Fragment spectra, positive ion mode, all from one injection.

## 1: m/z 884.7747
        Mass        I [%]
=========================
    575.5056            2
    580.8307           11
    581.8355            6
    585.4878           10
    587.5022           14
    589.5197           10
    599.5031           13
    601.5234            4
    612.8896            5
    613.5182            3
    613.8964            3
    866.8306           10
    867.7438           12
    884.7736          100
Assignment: Ion formula C56H102NO6+; adduct and structure open. Observed at 10.2 min.
Peak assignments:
- 575.5056 C37H67O4+
- 585.4878 C38H65O4+
- 587.5022 C38H67O4+
- 589.5197 C38H69O4+
- 599.5031 C39H67O4+
- 613.5182 C40H69O4+
- 867.7438 C56H99O6+ loss of NH3
- 884.7736 precursor

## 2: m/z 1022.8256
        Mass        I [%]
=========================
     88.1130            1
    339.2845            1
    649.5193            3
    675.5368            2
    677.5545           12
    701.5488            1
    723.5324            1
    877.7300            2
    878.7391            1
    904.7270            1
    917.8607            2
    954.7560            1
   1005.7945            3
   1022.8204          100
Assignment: Ion formula C67H108NO6+; adduct and structure open. Observed at 10.3 min.
Peak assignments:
- 649.5193 C43H69O4+
- 675.5368 C45H71O4+
- 701.5488 C47H73O4+
- 723.5324 C49H71O4+
- 877.7300 C57H97O6+
- 878.7391 C60H96NO3+
- 954.7560 C62H100NO6+ loss of C5H8
- 1005.7945 C67H105O6+ loss of NH3
- 1022.8204 precursor

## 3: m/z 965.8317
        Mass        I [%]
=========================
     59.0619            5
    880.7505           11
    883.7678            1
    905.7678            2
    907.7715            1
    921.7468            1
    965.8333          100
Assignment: Ion formula C61H109N2O6+; adduct and structure open. Another ion of the same compound would help confirm this. Observed at 10.4 min.
Peak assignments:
- 880.7505 C60H98NO3+ loss of CH11NO3
- 905.7678 C58H101N2O5+ loss of C3H8O
- 907.7715 C59H103O6+ loss of C2H6N2
- 965.8333 precursor

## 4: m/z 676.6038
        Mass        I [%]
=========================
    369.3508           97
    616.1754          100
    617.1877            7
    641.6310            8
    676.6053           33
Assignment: Level 3: CE 19:4 | C46H74O2 | [M+NH4]+. Double-bond position and branching are not determined. Observed at 10.5 min.
Peak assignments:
- 369.3508 C27H45+
- 676.6053 precursor

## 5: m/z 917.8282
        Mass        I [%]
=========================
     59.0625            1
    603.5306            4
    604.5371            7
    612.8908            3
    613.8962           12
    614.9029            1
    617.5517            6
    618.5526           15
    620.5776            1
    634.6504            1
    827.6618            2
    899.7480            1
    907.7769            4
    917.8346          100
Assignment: Ion formula C57H109N2O6+; adduct and structure open. Another ion of the same compound would help confirm this. Observed at 10.7 min.
Peak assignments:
- 617.5517 C40H73O4+
- 634.6504 C42H84NO2+
- 917.8346 precursor

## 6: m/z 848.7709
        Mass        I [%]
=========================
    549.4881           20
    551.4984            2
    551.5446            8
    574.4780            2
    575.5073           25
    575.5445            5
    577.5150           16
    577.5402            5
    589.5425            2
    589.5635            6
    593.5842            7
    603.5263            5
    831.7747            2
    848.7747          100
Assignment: Ion formula C53H102NO6+; adduct and structure open. Observed at 11.0 min.
Peak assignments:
- 549.4881 C35H65O4+
- 551.4984 C35H67O4+
- 577.5150 C37H69O4+
- 589.5425 C35H73O6+
- 593.5842 C39H77O3+
- 603.5263 C39H71O4+
- 848.7747 precursor

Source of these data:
Species: Mus musculus
Time: 16 weeks of age
Material: plasma
Treatment: control diet
Strain: C57BL/6
Study: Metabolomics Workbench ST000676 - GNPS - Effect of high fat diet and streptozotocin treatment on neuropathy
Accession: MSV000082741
